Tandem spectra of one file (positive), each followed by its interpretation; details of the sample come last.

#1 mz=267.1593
m/z 99.0440=23 <C5H7O2+>|105.0698=6 <C8H9+>|109.1011=10 <C8H13+>|119.0855=7 <C9H11+>|133.1011=9|137.0960=6 <C9H13O+>|147.1167=10 <C11H15+>|149.0960=5 <C10H13O+>|161.1324=6 <C12H17+>|165.0909=8 <C10H13O2+>|175.1117=45 <C12H15O+>|189.1273=12 <C13H17O+>|193.1222=10 <C12H17O2+>|222.1571=8|235.1329=100 <C14H19O3+>|249.1483=6 <C15H21O3+>|250.1521=7|267.1591=7 <C15H23O4+ precursor>.
What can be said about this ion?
Likely formula C15H22O4 ([M+H]+, ion C15H23O4+). Retention 521 s.

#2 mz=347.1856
m/z 81.0700=20 <C6H9+>|93.0699=20 <C7H9+>|95.0855=28 <C7H11+>|107.0855=26 <C8H11+>|109.1011=21 <C8H13+>|119.0853=22 <C9H11+>|121.1010=19|145.1014=21 <C11H13+>|159.1167=20 <C12H15+>|161.0961=18 <C11H13O+>|171.1167=18 <C13H15+>|283.1689=28 <C19H23O2+>|287.1639=22 <C18H23O3+>|301.1799=33 <C19H25O3+>|311.1641=24 <C20H23O3+>|329.1743=52 <C20H25O4+>|329.2119=18|347.1837=100 <C20H27O5+ precursor>.
What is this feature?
The ion is C20H27O5+. Retention 521 s.

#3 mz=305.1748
m/z 81.0701=17 <C6H9+>|95.0856=16 <C7H11+>|107.0855=25 <C8H11+>|109.0648=17 <C7H9O+>|109.1013=18 <C8H13+>|113.0596=15 <C6H9O2+>|119.0855=15 <C9H11+>|137.0598=15 <C8H9O2+>|145.1012=16 <C11H13+>|151.1117=25 <C10H15O+>|163.0753=19 <C10H11O2+>|175.1116=17 <C12H15O+>|201.0909=64 <C13H13O2+>|245.1535=16 <C16H21O2+>|259.1696=18 <C17H23O2+>|271.1690=56|287.1644=38 <C18H23O3+>|305.1742=100 <C18H25O4+ precursor>.
What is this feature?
The ion is C18H25O4+. Retention 523 s.

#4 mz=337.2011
m/z 83.0857=8 <C6H11+>|97.0284=100 <C5H5O2+>|107.0856=9 <C8H11+>|109.0649=8 <C7H9O+>|109.1012=9 <C8H13+>|111.0804=15 <C7H11O+>|125.0961=8 <C8H13O+>|127.1117=9 <C8H15O+>|129.0546=21 <C6H9O3+>|137.0597=16 <C8H9O2+>|151.0754=47 <C9H11O2+>|169.1223=17 <C10H17O2+>|193.1223=64 <C12H17O2+>|208.1457=12 <C13H20O2+•>|235.1328=14 <C14H19O3+>|247.1328=10 <C15H19O3+>|305.1744=24 <C18H25O4+>|337.2015=58 <C19H29O5+ precursor>.
Which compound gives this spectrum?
The ion is C19H29O5+. Retention 525 s.

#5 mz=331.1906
m/z 81.0700=11 <C6H9+>|95.0854=13 <C7H11+>|107.0855=13 <C8H11+>|109.1012=11 <C8H13+>|121.1010=12|145.1011=12 <C11H13+>|159.1167=12 <C12H15+>|187.1118=11 <C13H15O+>|187.1478=12 <C14H19+>|229.1582=12 <C16H21O+>|271.1693=20 <C18H23O2+>|285.1490=13 <C18H21O3+>|285.1849=23 <C19H25O2+>|295.1695=14 <C20H23O2+>|303.1951=12 <C19H27O3+>|313.1429=15|313.1798=41 <C20H25O3+>|331.1901=100 <C20H27O4+ precursor>.
What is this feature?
The ion is C20H27O4+. Retention 527 s.

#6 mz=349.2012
m/z 81.0700=50 <C6H9+>|93.0698=27 <C7H9+>|95.0855=32 <C7H11+>|105.0698=24 <C8H9+>|107.0855=39 <C8H11+>|109.1012=28 <C8H13+>|119.0855=29 <C9H11+>|121.1010=23|123.0803=23|133.1011=30|135.0802=22|145.1011=24 <C11H13+>|159.1169=23 <C12H15+>|285.1845=37 <C19H25O2+>|303.1953=25 <C19H27O3+>|313.1797=34 <C20H25O3+>|331.1902=58 <C20H27O4+>|349.1991=100 <C20H29O5+ precursor>.
Best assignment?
Likely formula C20H28O5 ([M+H]+, ion C20H29O5+). Retention 527 s.

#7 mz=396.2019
m/z 83.0492=100 <C5H7O+>|107.0854=8 <C8H11+>|109.1013=6 <C8H13+>|119.0854=6 <C9H11+>|121.1010=7|133.1010=6|159.1167=9 <C12H15+>|171.1164=6 <C13H15+>|189.1273=10 <C13H17O+>|215.1070=9 <C14H15O2+>|243.1011=8|261.1122=14 <C15H17O4+>|279.1227=35 <C15H19O5+>|315.1958=6|343.1902=7|361.2012=10|379.1707=7|379.2172=7.
Best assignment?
Likely formula C20H26O7 ([M+NH4]+, ion C20H30NO7+). Retention 528 s.

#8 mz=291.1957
m/z 93.0700=8 <C7H9+>|95.0856=11 <C7H11+>|107.0856=8 <C8H11+>|109.0649=9 <C7H9O+>|111.0805=18 <C7H11O+>|119.0856=7 <C9H11+>|123.0804=16|133.1012=8|135.0805=8|145.1014=8 <C11H13+>|151.0755=100 <C9H11O2+>|171.1168=7 <C13H15+>|189.1274=31 <C13H17O+>|197.1172=16 <C11H17O3+>|207.1381=78 <C13H19O2+>|215.1435=7 <C15H19O+>|273.1850=14 <C18H25O2+>|291.1956=42 <C18H27O3+ precursor>.
Which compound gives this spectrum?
The ion is C18H27O3+. Retention 529 s.

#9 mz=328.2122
m/z 81.0701=25 <C6H9+>|85.0652=20 <C5H9O+>|93.0700=25 <C7H9+>|95.0855=32 <C7H11+>|99.0441=100 <C5H7O2+>|107.0856=28 <C8H11+>|109.1013=23 <C8H13+>|111.0804=45 <C7H11O+>|116.0707=90 <C5H10NO2+>|121.1013=26|208.1048=22|261.1494=20 <C16H21O3+>|275.1645=33 <C17H23O3+>|275.2010=35|282.2086=20|293.1751=33 <C17H25O4+>|293.2115=20|311.1883=37.
Identity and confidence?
The ion is C17H30NO5+. Retention 530 s.

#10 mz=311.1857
m/z 81.0701=4 <C6H9+>|107.0856=4 <C8H11+>|109.0649=7 <C7H9O+>|145.1013=4 <C11H13+>|149.0964=5 <C10H13O+>|159.0807=5 <C11H11O+>|173.0962=13|191.1067=8 <C12H15O2+>|201.0911=18|219.1019=12|233.1539=8 <C15H21O2+>|247.1696=18 <C16H23O2+>|249.1852=7 <C16H25O2+>|257.1535=4 <C17H21O2+>|275.1644=100 <C17H23O3+>|293.1759=25|311.1896=15.
Identity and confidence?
The ion is C17H27O5+. Retention 530 s.

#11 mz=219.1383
m/z 81.0701=4 <C6H9+>|85.0285=6 <C4H5O2+>|93.0700=5 <C7H9+>|99.0442=7 <C5H7O2+>|105.0699=4 <C8H9+>|107.0856=6 <C8H11+>|111.0442=4 <C6H7O2+>|119.0856=4 <C9H11+>|121.1012=68|125.0598=13 <C7H9O2+>|133.1011=3|135.1169=9 <C10H15+>|145.1012=5 <C11H13+>|159.1171=6 <C12H15+>|173.1329=5 <C13H17+>|177.1274=4 <C12H17O+>|201.1275=6 <C14H17O+>|219.1382=100 <C14H19O2+ precursor>.
Annotation?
The ion is C14H19O2+. Retention 530 s.

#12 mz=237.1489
m/z 81.0701=11 <C6H9+>|93.0700=9 <C7H9+>|95.0856=10 <C7H11+>|99.0442=9 <C5H7O2+>|105.0700=8 <C8H9+>|107.0856=14 <C8H11+>|109.1013=8 <C8H13+>|121.1012=70|125.0599=10 <C7H9O2+>|127.1119=10 <C8H15O+>|133.1012=9|135.1168=11 <C10H15+>|145.1012=9 <C11H13+>|151.1119=15 <C10H15O+>|159.1170=8 <C12H15+>|177.1276=8 <C12H17O+>|219.1381=100 <C14H19O2+>|237.1467=11 <C14H21O3+ precursor>.
Which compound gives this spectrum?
Likely formula C14H20O3 ([M+H]+, ion C14H21O3+). Retention 532 s.

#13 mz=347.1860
m/z 81.0701=45 <C6H9+>|93.0700=27 <C7H9+>|95.0856=50 <C7H11+>|107.0856=34 <C8H11+>|109.1013=41 <C8H13+>|119.0856=27 <C9H11+>|121.1013=28|133.1013=24|145.1012=26 <C11H13+>|159.1169=26 <C12H15+>|247.1087=27|279.2323=27|283.1696=23 <C19H23O2+>|301.1801=32 <C19H25O3+>|311.1643=28 <C20H23O3+>|315.1687=56|329.1748=76 <C20H25O4+>|347.1845=100 <C20H27O5+ precursor>.
Best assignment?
The ion is C20H27O5+. Retention 533 s.

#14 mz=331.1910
m/z 81.0700=15 <C6H9+>|93.0701=17 <C7H9+>|95.0855=15 <C7H11+>|107.0856=18 <C8H11+>|109.1014=16 <C8H13+>|119.0857=22 <C9H11+>|121.1013=25|133.1012=21|135.0805=16|145.1012=15 <C11H13+>|161.0962=19 <C11H13O+>|267.1747=27 <C19H23O+>|271.1688=16 <C18H23O2+>|285.1852=37 <C19H25O2+>|295.1696=18 <C20H23O2+>|313.1439=16|313.1798=75 <C20H25O3+>|331.1903=100 <C20H27O4+ precursor>.
Best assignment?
Level 3: related to the [M+H]+ ion of 3,8,12,16-tetramethyl-7,18-dioxatricyclo[13.3.0.06,8]octadeca-2,11,15-trien-17-one, CC1=CCCC2(C)OC2CCC(C)=CC2OC(=O)C(C)=C2CC1, with +O -H2 (+13.9793 Da). 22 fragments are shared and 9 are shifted. That gives C20H26O4 ([M+H]+). The scaffold is a hypothesis. Retention 533 s.

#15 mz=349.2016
m/z 81.0701=32 <C6H9+>|93.0700=30 <C7H9+>|95.0856=36 <C7H11+>|107.0856=44 <C8H11+>|109.1014=36 <C8H13+>|119.0857=39 <C9H11+>|121.1012=32|123.0804=31|133.1013=48|145.1013=35 <C11H13+>|161.0963=40 <C11H13O+>|271.1694=30|285.1852=50 <C19H25O2+>|289.1797=58 <C18H25O3+>|303.1960=40 <C19H27O3+>|313.1800=46 <C20H25O3+>|331.1912=97 <C20H27O4+>|349.2000=100 <C20H29O5+ precursor>.
Which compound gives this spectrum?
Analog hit: 3,8,12,16-tetramethyl-7,18-dioxatricyclo[13.3.0.06,8]octadeca-2,11,15-trien-17-one | CC1=CCCC2(C)OC2CCC(C)=CC2OC(=O)C(C)=C2CC1 | [M+H]+ | delta +31.9898 | +O2. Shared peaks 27, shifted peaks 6. Ion C20H29O5+, neutral C20H28O5. The formula is firmer than the structure. Retention 533 s.

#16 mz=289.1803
m/z 95.0857=15 <C7H11+>|107.0857=17 <C8H11+>|109.0649=17 <C7H9O+>|109.1013=20 <C8H13+>|119.0857=15 <C9H11+>|133.1012=14|135.0804=15|145.1012=16 <C11H13+>|173.0963=35 <C12H13O+>|175.0756=15 <C11H11O2+>|187.1118=16 <C13H15O+>|189.1275=66 <C13H17O+>|213.1274=14 <C15H17O+>|229.1590=16 <C16H21O+>|231.1383=100 <C15H19O2+>|271.1332=19|271.1696=35 <C18H23O2+>|289.1799=99 <C18H25O3+ precursor>.
Identity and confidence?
The ion is C18H25O3+. Retention 534 s.

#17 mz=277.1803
m/z 81.0701=12 <C6H9+>|95.0856=5 <C7H11+>|107.0856=4 <C8H11+>|109.0648=7 <C7H9O+>|111.0441=12 <C6H7O2+>|121.1012=4|133.1012=4|135.1168=4 <C10H15+>|137.0598=100 <C8H9O2+>|147.1168=5 <C11H15+>|161.0962=7 <C11H13O+>|175.1119=6 <C12H15O+>|203.1796=5 <C15H23+>|231.1745=7 <C16H23O+>|277.1801=10 <C17H25O3+ precursor>.
Annotation?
The ion is C17H25O3+. Retention 534 s.

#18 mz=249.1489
m/z 81.0701=18 <C6H9+>|95.0855=17 <C7H11+>|107.0856=19 <C8H11+>|119.0857=19 <C9H11+>|121.1012=19|133.1012=19|137.0598=40 <C8H9O2+>|145.1012=15 <C11H13+>|147.1170=20 <C11H15+>|161.0963=16 <C11H13O+>|175.1118=19 <C12H15O+>|189.1274=22 <C13H17O+>|203.1431=24 <C14H19O+>|207.1380=20 <C13H19O2+>|217.0865=20|231.1382=34 <C15H19O2+>|231.1735=15|249.1488=100 <C15H21O3+ precursor>.
Identity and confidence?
Likely formula C15H20O3 ([M+H]+, ion C15H21O3+). Retention 535 s.

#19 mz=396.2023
m/z 83.0493=100 <C5H7O+>|101.0598=15 <C5H9O2+>|189.1275=7 <C13H17O+>|215.1070=5 <C14H15O2+>|261.1124=8 <C15H17O4+>|279.1229=20 <C15H19O5+>.
Which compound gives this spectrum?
The ion is C20H30NO7+. Retention 535 s.

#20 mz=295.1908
m/z 81.0701=9 <C6H9+>|95.0856=4 <C7H11+>|109.0649=4 <C7H9O+>|111.0442=14 <C6H7O2+>|121.1012=4|135.1169=5 <C10H15+>|137.0598=100 <C8H9O2+>|147.1169=7 <C11H15+>|149.0962=5 <C10H13O+>|161.0962=6 <C11H13O+>|175.1119=6 <C12H15O+>|203.1796=8 <C15H23+>|231.1747=14 <C16H23O+>|249.1852=12 <C16H25O2+>|277.1801=39 <C17H25O3+>|295.1910=18 <C17H27O4+ precursor>.
Identity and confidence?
The ion is C17H27O4+. Retention 535 s.

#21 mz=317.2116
m/z 81.0701=24 <C6H9+>|93.0700=23 <C7H9+>|95.0856=29 <C7H11+>|105.0701=24 <C8H9+>|107.0856=27 <C8H11+>|109.0649=22 <C7H9O+>|109.1013=29 <C8H13+>|119.0856=38 <C9H11+>|133.1012=33|145.1012=26 <C11H13+>|149.0962=22 <C10H13O+>|157.1013=21 <C12H13+>|159.1170=25 <C12H15+>|161.0962=22 <C11H13O+>|271.1695=25 <C18H23O2+>|299.1644=46|299.2007=52 <C20H27O2+>|317.2114=100 <C20H29O3+ precursor>.
What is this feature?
The ion is C20H29O3+. Retention 538 s.

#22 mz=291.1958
m/z 93.0700=35 <C7H9+>|95.0856=43 <C7H11+>|107.0856=34 <C8H11+>|109.1013=42 <C8H13+>|119.0857=39 <C9H11+>|121.1013=44|133.1013=33|135.0805=41|145.1013=47 <C11H13+>|157.1013=35 <C12H13+>|171.1170=36 <C13H15+>|187.1482=60 <C14H19+>|197.1327=33 <C15H17+>|215.1433=100 <C15H19O+>|217.1225=35 <C14H17O2+>|255.1746=38 <C18H23O+>|273.1851=80 <C18H25O2+>|291.1953=79 <C18H27O3+ precursor>.
What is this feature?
The ion is C18H27O3+. Retention 538 s.

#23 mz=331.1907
m/z 81.0702=12 <C6H9+>|95.0493=11 <C6H7O+>|95.0855=14 <C7H11+>|105.0700=13 <C8H9+>|107.0856=15 <C8H11+>|109.1013=15 <C8H13+>|119.0856=14 <C9H11+>|121.1011=13|133.1012=13|145.1013=12 <C11H13+>|159.1169=15 <C12H15+>|267.1745=12 <C19H23O+>|271.1694=18 <C18H23O2+>|285.1850=24 <C19H25O2+>|295.1695=11 <C20H23O2+>|313.1434=13|313.1799=34 <C20H25O3+>|331.1897=100 <C20H27O4+ precursor>.
What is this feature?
The ion is C20H27O4+. Retention 540 s.

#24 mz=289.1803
m/z 81.0702=13 <C6H9+>|95.0856=19 <C7H11+>|107.0855=16 <C8H11+>|109.1013=16 <C8H13+>|119.0856=15 <C9H11+>|121.1012=17|145.1012=17 <C11H13+>|147.1170=12 <C11H15+>|149.0598=12 <C9H9O2+>|159.1169=14 <C12H15+>|173.0963=14 <C12H13O+>|189.1275=15 <C13H17O+>|229.1227=12 <C15H17O2+>|229.1590=13 <C16H21O+>|231.1382=18 <C15H19O2+>|271.1338=15|271.1696=44 <C18H23O2+>|289.1801=100 <C18H25O3+ precursor>.
Annotation?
The ion is C18H25O3+. Retention 540 s.

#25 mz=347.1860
m/z 81.0701=26 <C6H9+>|93.0699=21 <C7H9+>|95.0856=28 <C7H11+>|105.0700=21 <C8H9+>|107.0856=40 <C8H11+>|109.1013=24 <C8H13+>|119.0856=27 <C9H11+>|121.1012=24|145.1012=29 <C11H13+>|159.1169=23 <C12H15+>|269.1540=22 <C18H21O2+>|283.1694=27 <C19H23O2+>|287.1644=24 <C18H23O3+>|301.1804=42 <C19H25O3+>|311.1642=22 <C20H23O3+>|329.1744=58 <C20H25O4+>|329.2115=24|347.1838=100 <C20H27O5+ precursor>.
Best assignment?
The ion is C20H27O5+. Retention 540 s.

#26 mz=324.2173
m/z 88.0758=25 <C4H10NO+>|115.1118=6 <C7H15O+>|125.0233=7 <C6H5O3+>|153.0910=5 <C9H13O2+>|173.1537=6 <C10H21O2+>|181.0859=15 <C10H13O3+>|212.0919=8 <C10H14NO4+>|237.1485=4 <C14H21O3+>|268.1545=100 <C14H22NO4+>|289.1800=5 <C18H25O3+>|307.2486=4|324.2178=43 <C18H30NO4+ precursor>.
What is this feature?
The ion is C18H30NO4+. Retention 541 s.

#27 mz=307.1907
m/z 81.0701=26 <C6H9+>|93.0700=27 <C7H9+>|95.0857=30 <C7H11+>|105.0701=23 <C8H9+>|107.0856=31 <C8H11+>|109.0648=23 <C7H9O+>|109.1014=29 <C8H13+>|119.0856=28 <C9H11+>|121.1012=30|133.1011=28|145.1011=25 <C11H13+>|147.1169=23 <C11H15+>|149.0599=100 <C9H9O2+>|159.1170=31 <C12H15+>|261.1854=25 <C17H25O2+>|271.1695=28 <C18H23O2+>|289.1803=50 <C18H25O3+>|307.1898=52 <C18H27O4+ precursor>.
What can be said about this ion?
The ion is C18H27O4+. Retention 542 s.

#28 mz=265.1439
m/z 93.0700=22 <C7H9+>|107.0856=23 <C8H11+>|109.0649=20 <C7H9O+>|119.0856=23 <C9H11+>|133.1012=23|135.0804=100|137.0962=24 <C9H13O+>|145.1012=20 <C11H13+>|147.0806=20 <C10H11O+>|149.0962=23 <C10H13O+>|165.0912=28 <C10H13O2+>|187.1117=41 <C13H15O+>|201.1274=20 <C14H17O+>|205.1224=37 <C13H17O2+>|219.1382=21 <C14H19O2+>|247.1329=91 <C15H19O3+>|247.1693=29|265.1435=23 <C15H21O4+ precursor>.
Identity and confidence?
The ion is C15H21O4+. Retention 543 s.

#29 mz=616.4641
m/z 99.0804=4 <C6H11O+>|101.0962=4 <C6H13O+>|115.0755=11 <C6H11O2+>|117.0911=100 <C6H13O2+>|175.1330=38 <C9H19O3+>|233.1748=14 <C12H25O4+>.
Which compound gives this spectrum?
PPG (10), CC(O)COC(C)COC(C)COC(C)COC(C)COC(C)COC(C)COC(C)COC(C)COC(C)CO or a close isomer (C30H62O11, [M+NH4]+). Retention 543 s.
Possible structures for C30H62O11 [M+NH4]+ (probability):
PPG (10), CC(O)COC(C)COC(C)COC(C)COC(C)COC(C)COC(C)COC(C)COC(C)COC(C)CO (0.48)
CC(O)COC(C)COC(C)COC(C)COC(C)COCC(C)OCC(C)OCC(C)OCC(C)OCC(C)O (0.10)
none of these (0.42)

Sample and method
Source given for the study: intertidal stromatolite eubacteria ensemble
Acquired on: Q Exactive
Preparation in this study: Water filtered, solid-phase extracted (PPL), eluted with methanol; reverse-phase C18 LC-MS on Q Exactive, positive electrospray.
Material: pool water (dissolved organic matter)
Site: S5
Setting: stromatolite barrage pool
Method: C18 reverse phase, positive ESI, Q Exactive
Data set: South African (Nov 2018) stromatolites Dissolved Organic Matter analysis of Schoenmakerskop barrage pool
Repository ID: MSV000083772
